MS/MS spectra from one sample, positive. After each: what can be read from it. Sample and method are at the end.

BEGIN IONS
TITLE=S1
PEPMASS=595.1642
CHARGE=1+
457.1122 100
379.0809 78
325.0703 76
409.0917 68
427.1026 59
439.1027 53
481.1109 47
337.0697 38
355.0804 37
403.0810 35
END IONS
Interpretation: [M+H]+ of Vicenin 2 (C27H30O15); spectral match. O=c1cc(-c2ccc(O)cc2)oc2c(C3OC(CO)C(O)C(O)C3O)c(O)c(C3OC(CO)C(O)C(O)C3O)c(O)c12. RT 2.1 min.
Peak assignments: 325.0703 = C18H13O6+; 337.0697 = C19H13O6+; 355.0804 = C19H15O7+; 427.1026 = C22H19O9+; 457.1122 = C23H21O10+; 481.1109 = C25H21O10+

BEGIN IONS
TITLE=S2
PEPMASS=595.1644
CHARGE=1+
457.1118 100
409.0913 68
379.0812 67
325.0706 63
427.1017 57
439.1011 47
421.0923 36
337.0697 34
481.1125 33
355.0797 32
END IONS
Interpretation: Neutral formula C27H30O15 ([M+H]+); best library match Vicenin 2, SMILES OCC1OC(c2c(O)c(C3OC(CO)C(O)C(O)C3O)c3oc(-c4ccc(O)cc4)cc(=O)c3c2O)C(O)C(O)C1O. Ambiguous: 5,7-dihydroxy-3-(4-hydroxyphenyl)-6,8-bis[3,4,5-trihydroxy-6-(hydroxymethyl)oxan-2-yl]chromen-4-one (O=c1c(-c2ccc(O)cc2)coc2c(C3OC(CO)C(O)C(O)C3O)c(O)c(C3OC(CO)C(O)C(O)C3O)c(O)c12) fits too. RT 2.1 min.
Peak assignments: 325.0706 = C18H13O6+; 337.0697 = C19H13O6+; 427.1017 = C22H19O9+; 457.1118 = C23H21O10+; 481.1125 = C25H21O10+

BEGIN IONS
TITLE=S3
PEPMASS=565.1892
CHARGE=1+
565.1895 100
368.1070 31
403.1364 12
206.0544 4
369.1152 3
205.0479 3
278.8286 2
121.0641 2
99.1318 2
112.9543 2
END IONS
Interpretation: Ion C25H34NaO13+, likely [M+Na]+ of C25H34O13; structure open. RT 3.3 min.
Peak assignments: 121.0641 = C8H9O+; 205.0479 = C9H10NaO4+; 206.0544 = C9H11NaO4+•; 368.1070 = C15H21NaO9+•; 369.1152 = C15H22NaO9+; 403.1364 = C19H24NaO8+; 565.1895 = C25H34NaO13+ (precursor)
Possible structures for C25H34O13 [M+Na]+ (probability): COc1cc(C(O)C(CO)Oc2c(O)cc(CCCO)cc2OC2OC(CO)C(O)C(O)C2O)ccc1O 0.13; not listed 0.87

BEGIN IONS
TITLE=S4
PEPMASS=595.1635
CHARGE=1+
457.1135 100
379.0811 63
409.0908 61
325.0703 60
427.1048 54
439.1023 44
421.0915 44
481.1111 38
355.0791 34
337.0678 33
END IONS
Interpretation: [M+H]+, C27H30O15, O=c1cc(-c2ccc(O)cc2)oc2c(C3OC(CO)C(O)C(O)C3O)c(O)c(C3OC(CO)C(O)C(O)C3O)c(O)c12, Vicenin 2 [level 2] Could also be 5,7-dihydroxy-3-(4-hydroxyphenyl)-6,8-bis[3,4,5-trihydroxy-6-(hydroxymethyl)oxan-2-yl]chromen-4-one (O=c1c(-c2ccc(O)cc2)coc2c(C3OC(CO)C(O)C(O)C3O)c(O)c(C3OC(CO)C(O)C(O)C3O)c(O)c12). RT 3.3 min.
Peak assignments: 325.0703 = C18H13O6+; 427.1048 = C22H19O9+; 457.1135 = C23H21O10+; 481.1111 = C25H21O10+

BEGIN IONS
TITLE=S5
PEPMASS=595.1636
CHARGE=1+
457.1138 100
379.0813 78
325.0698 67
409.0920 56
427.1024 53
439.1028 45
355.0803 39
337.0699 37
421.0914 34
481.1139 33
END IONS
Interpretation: Neutral formula C27H30O15 ([M+H]+); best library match Vicenin 2, SMILES O=c1cc(-c2ccc(O)cc2)oc2c(C3OC(CO)C(O)C(O)C3O)c(O)c(C3OC(CO)C(O)C(O)C3O)c(O)c12. The spectrum does not separate it from 5,7-dihydroxy-3-(4-hydroxyphenyl)-6,8-bis[3,4,5-trihydroxy-6-(hydroxymethyl)oxan-2-yl]chromen-4-one (O=c1c(-c2ccc(O)cc2)coc2c(C3OC(CO)C(O)C(O)C3O)c(O)c(C3OC(CO)C(O)C(O)C3O)c(O)c12). RT 3.3 min.
Peak assignments: 325.0698 = C18H13O6+; 337.0699 = C19H13O6+; 355.0803 = C19H15O7+; 427.1024 = C22H19O9+; 457.1138 = C23H21O10+; 481.1139 = C25H21O10+

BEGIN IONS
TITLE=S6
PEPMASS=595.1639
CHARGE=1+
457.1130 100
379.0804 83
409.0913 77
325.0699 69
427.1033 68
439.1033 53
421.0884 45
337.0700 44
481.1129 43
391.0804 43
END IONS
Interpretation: Level 2: Vicenin 2 | C27H30O15 | [M+H]+ | O=c1cc(-c2ccc(O)cc2)oc2c(C3OC(CO)C(O)C(O)C3O)c(O)c(C3OC(CO)C(O)C(O)C3O)c(O)c12 Could also be 5,7-dihydroxy-3-(4-hydroxyphenyl)-6,8-bis[3,4,5-trihydroxy-6-(hydroxymethyl)oxan-2-yl]chromen-4-one (O=c1c(-c2ccc(O)cc2)coc2c(C3OC(CO)C(O)C(O)C3O)c(O)c(C3OC(CO)C(O)C(O)C3O)c(O)c12). RT 3.4 min.
Peak assignments: 325.0699 = C18H13O6+; 337.0700 = C19H13O6+; 427.1033 = C22H19O9+; 457.1130 = C23H21O10+; 481.1129 = C25H21O10+

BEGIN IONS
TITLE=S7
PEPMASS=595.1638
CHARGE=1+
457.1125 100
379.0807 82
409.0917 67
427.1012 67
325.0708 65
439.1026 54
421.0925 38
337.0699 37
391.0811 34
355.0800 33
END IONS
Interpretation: Putatively Vicenin 2 (C27H30O15, [M+H]+): O=c1cc(-c2ccc(O)cc2)oc2c(C3OC(CO)C(O)C(O)C3O)c(O)c(C3OC(CO)C(O)C(O)C3O)c(O)c12 Alternative with the same formula: 5,7-dihydroxy-3-(4-hydroxyphenyl)-6,8-bis[3,4,5-trihydroxy-6-(hydroxymethyl)oxan-2-yl]chromen-4-one (O=c1c(-c2ccc(O)cc2)coc2c(C3OC(CO)C(O)C(O)C3O)c(O)c(C3OC(CO)C(O)C(O)C3O)c(O)c12). RT 3.4 min.
Peak assignments: 325.0708 = C18H13O6+; 337.0699 = C19H13O6+; 355.0800 = C19H15O7+; 427.1012 = C22H19O9+; 457.1125 = C23H21O10+

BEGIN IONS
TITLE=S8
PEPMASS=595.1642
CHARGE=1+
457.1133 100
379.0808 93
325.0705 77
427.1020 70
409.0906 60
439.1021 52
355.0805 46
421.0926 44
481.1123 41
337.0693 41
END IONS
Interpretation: [M+H]+ of Vicenin 2 (C27H30O15); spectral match. O=c1cc(-c2ccc(O)cc2)oc2c(C3OC(CO)C(O)C(O)C3O)c(O)c(C3OC(CO)C(O)C(O)C3O)c(O)c12. RT 3.4 min.
Peak assignments: 325.0705 = C18H13O6+; 337.0693 = C19H13O6+; 355.0805 = C19H15O7+; 427.1020 = C22H19O9+; 457.1133 = C23H21O10+; 481.1123 = C25H21O10+

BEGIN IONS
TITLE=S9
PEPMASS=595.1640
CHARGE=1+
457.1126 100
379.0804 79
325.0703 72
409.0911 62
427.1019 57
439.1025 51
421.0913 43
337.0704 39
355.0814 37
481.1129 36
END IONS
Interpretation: C27H30O15, seen as [M+H]+. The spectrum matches Vicenin 2, O=c1cc(-c2ccc(O)cc2)oc2c(C3OC(CO)C(O)C(O)C3O)c(O)c(C3OC(CO)C(O)C(O)C3O)c(O)c12 (MSI level 2). RT 3.4 min.
Peak assignments: 325.0703 = C18H13O6+; 337.0704 = C19H13O6+; 355.0814 = C19H15O7+; 427.1019 = C22H19O9+; 457.1126 = C23H21O10+; 481.1129 = C25H21O10+

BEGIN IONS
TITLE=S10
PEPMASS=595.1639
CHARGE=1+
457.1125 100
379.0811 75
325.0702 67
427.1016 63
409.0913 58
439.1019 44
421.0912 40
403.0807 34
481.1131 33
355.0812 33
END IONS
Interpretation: [M+H]+ of Vicenin 2 (C27H30O15); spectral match. O=c1cc(-c2ccc(O)cc2)oc2c(C3OC(CO)C(O)C(O)C3O)c(O)c(C3OC(CO)C(O)C(O)C3O)c(O)c12. RT 3.4 min.
Peak assignments: 325.0702 = C18H13O6+; 355.0812 = C19H15O7+; 427.1016 = C22H19O9+; 457.1125 = C23H21O10+; 481.1131 = C25H21O10+

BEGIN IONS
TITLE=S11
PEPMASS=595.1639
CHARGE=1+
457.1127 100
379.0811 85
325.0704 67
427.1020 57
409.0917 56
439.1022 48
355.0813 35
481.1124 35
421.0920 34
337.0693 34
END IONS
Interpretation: [M+H]+, C27H30O15, O=c1cc(-c2ccc(O)cc2)oc2c(C3OC(CO)C(O)C(O)C3O)c(O)c(C3OC(CO)C(O)C(O)C3O)c(O)c12, Vicenin 2 [level 2]. RT 3.4 min.
Peak assignments: 325.0704 = C18H13O6+; 337.0693 = C19H13O6+; 355.0813 = C19H15O7+; 427.1020 = C22H19O9+; 457.1127 = C23H21O10+; 481.1124 = C25H21O10+

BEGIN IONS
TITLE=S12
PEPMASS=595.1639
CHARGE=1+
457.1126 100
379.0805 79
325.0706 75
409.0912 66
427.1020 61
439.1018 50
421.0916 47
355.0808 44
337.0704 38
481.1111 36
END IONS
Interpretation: [M+H]+ of Vicenin 2 (C27H30O15); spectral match. O=c1cc(-c2ccc(O)cc2)oc2c(C3OC(CO)C(O)C(O)C3O)c(O)c(C3OC(CO)C(O)C(O)C3O)c(O)c12. RT 3.4 min.
Peak assignments: 325.0706 = C18H13O6+; 337.0704 = C19H13O6+; 355.0808 = C19H15O7+; 427.1020 = C22H19O9+; 457.1126 = C23H21O10+; 481.1111 = C25H21O10+

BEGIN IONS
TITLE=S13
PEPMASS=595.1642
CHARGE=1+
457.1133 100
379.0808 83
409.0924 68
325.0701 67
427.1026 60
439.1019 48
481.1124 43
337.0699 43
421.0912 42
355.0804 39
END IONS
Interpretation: Putatively Vicenin 2 (C27H30O15, [M+H]+): O=c1cc(-c2ccc(O)cc2)oc2c(C3OC(CO)C(O)C(O)C3O)c(O)c(C3OC(CO)C(O)C(O)C3O)c(O)c12. RT 3.4 min.
Peak assignments: 325.0701 = C18H13O6+; 337.0699 = C19H13O6+; 355.0804 = C19H15O7+; 427.1026 = C22H19O9+; 457.1133 = C23H21O10+; 481.1124 = C25H21O10+

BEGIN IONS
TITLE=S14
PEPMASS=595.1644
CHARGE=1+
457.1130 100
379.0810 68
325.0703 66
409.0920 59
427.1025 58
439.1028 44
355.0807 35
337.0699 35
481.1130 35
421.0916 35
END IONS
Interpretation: [M+H]+, C27H30O15, O=c1cc(-c2ccc(O)cc2)oc2c(C3OC(CO)C(O)C(O)C3O)c(O)c(C3OC(CO)C(O)C(O)C3O)c(O)c12, Vicenin 2 [level 2]. RT 3.5 min.
Peak assignments: 325.0703 = C18H13O6+; 337.0699 = C19H13O6+; 355.0807 = C19H15O7+; 427.1025 = C22H19O9+; 457.1130 = C23H21O10+; 481.1130 = C25H21O10+

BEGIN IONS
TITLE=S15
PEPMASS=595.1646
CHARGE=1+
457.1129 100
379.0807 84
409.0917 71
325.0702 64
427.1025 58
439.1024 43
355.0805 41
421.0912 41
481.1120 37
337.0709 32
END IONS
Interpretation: [M+H]+ of Vicenin 2 (C27H30O15); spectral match. O=c1cc(-c2ccc(O)cc2)oc2c(C3OC(CO)C(O)C(O)C3O)c(O)c(C3OC(CO)C(O)C(O)C3O)c(O)c12. RT 3.5 min.
Peak assignments: 325.0702 = C18H13O6+; 337.0709 = C19H13O6+; 355.0805 = C19H15O7+; 427.1025 = C22H19O9+; 457.1129 = C23H21O10+; 481.1120 = C25H21O10+

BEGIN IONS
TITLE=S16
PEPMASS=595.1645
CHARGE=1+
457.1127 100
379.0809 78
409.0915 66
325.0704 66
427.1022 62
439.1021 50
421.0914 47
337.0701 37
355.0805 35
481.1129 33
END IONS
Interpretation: [M+H]+ of Vicenin 2 (C27H30O15); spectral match. c1cc(-c2cc(=O)c3c(O)c(C4OC(CO)C(O)C(O)C4O)c(O)c(C4OC(CO)C(O)C(O)C4O)c3o2)ccc1O. RT 3.5 min.
Peak assignments: 325.0704 = C18H13O6+; 337.0701 = C19H13O6+; 355.0805 = C19H15O7+; 427.1022 = C22H19O9+; 457.1127 = C23H21O10+; 481.1129 = C25H21O10+

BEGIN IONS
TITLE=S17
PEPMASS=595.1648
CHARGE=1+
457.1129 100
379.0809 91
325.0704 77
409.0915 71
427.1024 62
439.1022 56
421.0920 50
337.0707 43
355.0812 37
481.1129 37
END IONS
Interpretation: Vicenin 2, C27H30O15, [M+H]+, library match (level 2). SMILES O=c1cc(-c2ccc(O)cc2)oc2c(C3OC(CO)C(O)C(O)C3O)c(O)c(C3OC(CO)C(O)C(O)C3O)c(O)c12. RT 3.5 min.
Peak assignments: 325.0704 = C18H13O6+; 337.0707 = C19H13O6+; 355.0812 = C19H15O7+; 427.1024 = C22H19O9+; 457.1129 = C23H21O10+; 481.1129 = C25H21O10+

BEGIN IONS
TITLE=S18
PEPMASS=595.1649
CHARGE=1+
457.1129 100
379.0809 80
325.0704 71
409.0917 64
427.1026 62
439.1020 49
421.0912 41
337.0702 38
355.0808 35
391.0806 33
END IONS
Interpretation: Neutral formula C27H30O15 ([M+H]+); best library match Vicenin 2, SMILES O=c1cc(-c2ccc(O)cc2)oc2c(C3OC(CO)C(O)C(O)C3O)c(O)c(C3OC(CO)C(O)C(O)C3O)c(O)c12. RT 3.5 min.
Peak assignments: 325.0704 = C18H13O6+; 337.0702 = C19H13O6+; 355.0808 = C19H15O7+; 427.1026 = C22H19O9+; 457.1129 = C23H21O10+

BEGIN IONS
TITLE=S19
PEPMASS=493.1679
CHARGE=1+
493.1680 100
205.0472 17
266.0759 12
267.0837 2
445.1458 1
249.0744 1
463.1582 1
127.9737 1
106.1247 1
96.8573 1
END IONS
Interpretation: Ion C22H30NaO11+, likely [M+Na]+ of C22H30O11; structure open. RT 3.5 min.
Peak assignments: 205.0472 = C9H10NaO4+; 249.0744 = C11H14NaO5+; 266.0759 = C11H15NaO6+•; 267.0837 = C11H16NaO6+; 445.1458 = C21H26NaO9+ loss of CH4O2; 463.1582 = C21H28NaO10+ loss of CH2O; 493.1680 = C22H30NaO11+ (precursor)
Possible structures for C22H30O11 [M+Na]+ (probability): COc1cc(C(O)C(CO)Oc2c(OC)cc(C(O)C(O)CO)cc2OC)cc(OC)c1O (in silico) 0.18; not listed 0.82

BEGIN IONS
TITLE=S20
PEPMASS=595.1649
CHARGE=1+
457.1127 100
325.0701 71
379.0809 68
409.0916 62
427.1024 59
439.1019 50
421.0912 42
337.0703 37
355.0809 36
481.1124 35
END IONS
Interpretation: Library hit: Vicenin 2; C27H30O15; [M+H]+; OC1C(c2c(O)c(C3OC(CO)C(O)C(O)C3O)c3oc(-c4ccc(O)cc4)cc(=O)c3c2O)OC(CO)C(O)C1O. RT 3.5 min.
Peak assignments: 325.0701 = C18H13O6+; 337.0703 = C19H13O6+; 355.0809 = C19H15O7+; 427.1024 = C22H19O9+; 457.1127 = C23H21O10+; 481.1124 = C25H21O10+

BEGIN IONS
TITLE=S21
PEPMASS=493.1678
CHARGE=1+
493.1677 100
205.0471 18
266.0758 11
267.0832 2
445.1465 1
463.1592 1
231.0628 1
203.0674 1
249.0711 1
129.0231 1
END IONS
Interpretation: Ion C22H30NaO11+, likely [M+Na]+ of C22H30O11; structure open. RT 3.5 min.
Peak assignments: 205.0471 = C9H10NaO4+; 231.0628 = C11H12NaO4+; 266.0758 = C11H15NaO6+•; 267.0832 = C11H16NaO6+; 445.1465 = C21H26NaO9+ loss of CH4O2; 463.1592 = C21H28NaO10+ loss of CH2O; 493.1677 = C22H30NaO11+ (precursor)
Possible structures for C22H30O11 [M+Na]+ (probability): COc1cc(C(O)C(CO)Oc2c(OC)cc(C(O)C(O)CO)cc2OC)cc(OC)c1O (in silico) 0.18; not listed 0.82

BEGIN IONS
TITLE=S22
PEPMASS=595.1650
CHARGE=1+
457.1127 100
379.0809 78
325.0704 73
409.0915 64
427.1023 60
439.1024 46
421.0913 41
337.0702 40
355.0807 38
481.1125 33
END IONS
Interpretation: Vicenin 2, C27H30O15, [M+H]+, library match (level 2). SMILES O=c1cc(-c2ccc(O)cc2)oc2c(C3OC(CO)C(O)C(O)C3O)c(O)c(C3OC(CO)C(O)C(O)C3O)c(O)c12. RT 3.5 min.
Peak assignments: 325.0704 = C18H13O6+; 337.0702 = C19H13O6+; 355.0807 = C19H15O7+; 427.1023 = C22H19O9+; 457.1127 = C23H21O10+; 481.1125 = C25H21O10+

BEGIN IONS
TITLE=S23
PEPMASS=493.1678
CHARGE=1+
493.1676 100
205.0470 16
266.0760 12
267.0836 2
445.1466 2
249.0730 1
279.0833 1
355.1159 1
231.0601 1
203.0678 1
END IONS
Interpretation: Ion C22H30NaO11+, likely [M+Na]+ of C22H30O11; structure open. RT 3.5 min.
Peak assignments: 205.0470 = C9H10NaO4+; 249.0730 = C11H14NaO5+; 266.0760 = C11H15NaO6+•; 267.0836 = C11H16NaO6+; 279.0833 = C12H16NaO6+; 445.1466 = C21H26NaO9+ loss of CH4O2; 493.1676 = C22H30NaO11+ (precursor)
Possible structures for C22H30O11 [M+Na]+ (probability): COc1cc(C(O)C(CO)Oc2c(OC)cc(C(O)C(O)CO)cc2OC)cc(OC)c1O (in silico) 0.18; not listed 0.82

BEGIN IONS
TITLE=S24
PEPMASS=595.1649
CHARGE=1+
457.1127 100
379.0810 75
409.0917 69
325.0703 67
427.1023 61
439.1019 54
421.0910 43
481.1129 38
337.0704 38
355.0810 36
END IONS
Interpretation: Putatively Vicenin 2 (C27H30O15, [M+H]+): C1(c2c(O)c(C3OC(CO)C(O)C(O)C3O)c3oc(-c4ccc(O)cc4)cc(=O)c3c2O)OC(CO)C(O)C(O)C1O. RT 3.6 min.
Peak assignments: 325.0703 = C18H13O6+; 337.0704 = C19H13O6+; 355.0810 = C19H15O7+; 427.1023 = C22H19O9+; 457.1127 = C23H21O10+; 481.1129 = C25H21O10+

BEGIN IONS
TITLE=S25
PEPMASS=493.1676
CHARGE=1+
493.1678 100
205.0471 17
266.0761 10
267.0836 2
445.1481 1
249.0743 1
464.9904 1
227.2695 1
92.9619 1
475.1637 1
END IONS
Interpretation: Ion C22H30NaO11+, likely [M+Na]+ of C22H30O11; structure open. RT 3.6 min.
Peak assignments: 205.0471 = C9H10NaO4+; 249.0743 = C11H14NaO5+; 266.0761 = C11H15NaO6+•; 267.0836 = C11H16NaO6+; 445.1481 = C21H26NaO9+ loss of CH4O2; 493.1678 = C22H30NaO11+ (precursor)
Possible structures for C22H30O11 [M+Na]+ (probability): COc1cc(C(O)C(CO)Oc2c(OC)cc(C(O)C(O)CO)cc2OC)cc(OC)c1O (in silico) 0.18; not listed 0.82

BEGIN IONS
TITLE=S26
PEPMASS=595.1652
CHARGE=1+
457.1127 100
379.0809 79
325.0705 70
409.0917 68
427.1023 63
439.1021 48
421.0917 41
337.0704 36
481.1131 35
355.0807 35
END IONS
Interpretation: Putatively Vicenin 2 (C27H30O15, [M+H]+): O=c1cc(-c2ccc(O)cc2)oc2c(C3OC(CO)C(O)C(O)C3O)c(O)c(C3OC(CO)C(O)C(O)C3O)c(O)c12. RT 3.6 min.
Peak assignments: 325.0705 = C18H13O6+; 337.0704 = C19H13O6+; 355.0807 = C19H15O7+; 427.1023 = C22H19O9+; 457.1127 = C23H21O10+; 481.1131 = C25H21O10+

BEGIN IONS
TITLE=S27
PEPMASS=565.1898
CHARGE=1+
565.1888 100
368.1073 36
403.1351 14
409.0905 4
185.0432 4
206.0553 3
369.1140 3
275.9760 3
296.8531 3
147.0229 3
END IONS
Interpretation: Ion C25H34NaO13+, likely [M+Na]+ of C25H34O13; structure open. RT 3.6 min.
Peak assignments: 185.0432 = C6H10NaO5+; 368.1073 = C15H21NaO9+•; 369.1140 = C15H22NaO9+; 403.1351 = C19H24NaO8+; 409.0905 = C22H17O8+; 565.1888 = C25H34NaO13+ (precursor)
Possible structures for C25H34O13 [M+Na]+ (probability): COc1cc(C(O)C(CO)Oc2c(O)cc(CCCO)cc2OC2OC(CO)C(O)C(O)C2O)ccc1O 0.13; not listed 0.87

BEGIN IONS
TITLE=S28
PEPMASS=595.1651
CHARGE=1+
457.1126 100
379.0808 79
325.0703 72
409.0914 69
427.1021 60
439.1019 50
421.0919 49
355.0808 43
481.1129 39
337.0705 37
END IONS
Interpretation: Vicenin 2, C27H30O15, [M+H]+, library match (level 2). SMILES O=c1cc(-c2ccc(O)cc2)oc2c(C3OC(CO)C(O)C(O)C3O)c(O)c(C3OC(CO)C(O)C(O)C3O)c(O)c12. RT 3.6 min.
Peak assignments: 325.0703 = C18H13O6+; 337.0705 = C19H13O6+; 355.0808 = C19H15O7+; 427.1021 = C22H19O9+; 457.1126 = C23H21O10+; 481.1129 = C25H21O10+

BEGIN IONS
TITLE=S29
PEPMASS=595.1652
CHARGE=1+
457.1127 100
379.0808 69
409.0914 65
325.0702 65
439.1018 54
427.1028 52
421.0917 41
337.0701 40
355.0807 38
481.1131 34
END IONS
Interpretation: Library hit: Vicenin 2; C27H30O15; [M+H]+; O=c1cc(-c2ccc(O)cc2)oc2c(C3OC(CO)C(O)C(O)C3O)c(O)c(C3OC(CO)C(O)C(O)C3O)c(O)c12. RT 3.6 min.
Peak assignments: 325.0702 = C18H13O6+; 337.0701 = C19H13O6+; 355.0807 = C19H15O7+; 427.1028 = C22H19O9+; 457.1127 = C23H21O10+; 481.1131 = C25H21O10+

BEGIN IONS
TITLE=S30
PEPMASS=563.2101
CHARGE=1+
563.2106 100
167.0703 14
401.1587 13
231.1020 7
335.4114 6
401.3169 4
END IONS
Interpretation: Composition C26H36NaO12+; not identified further. RT 3.6 min.
Peak assignments: 167.0703 = C9H11O3+; 231.1020 = C14H15O3+; 563.2106 = C26H36NaO12+ (precursor)

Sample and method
Sample origin: Ulmus rubra
Mass spectrometer: Orbitrap Fusion
Setting: botanical garden, adult live plants
Material: stem
Study: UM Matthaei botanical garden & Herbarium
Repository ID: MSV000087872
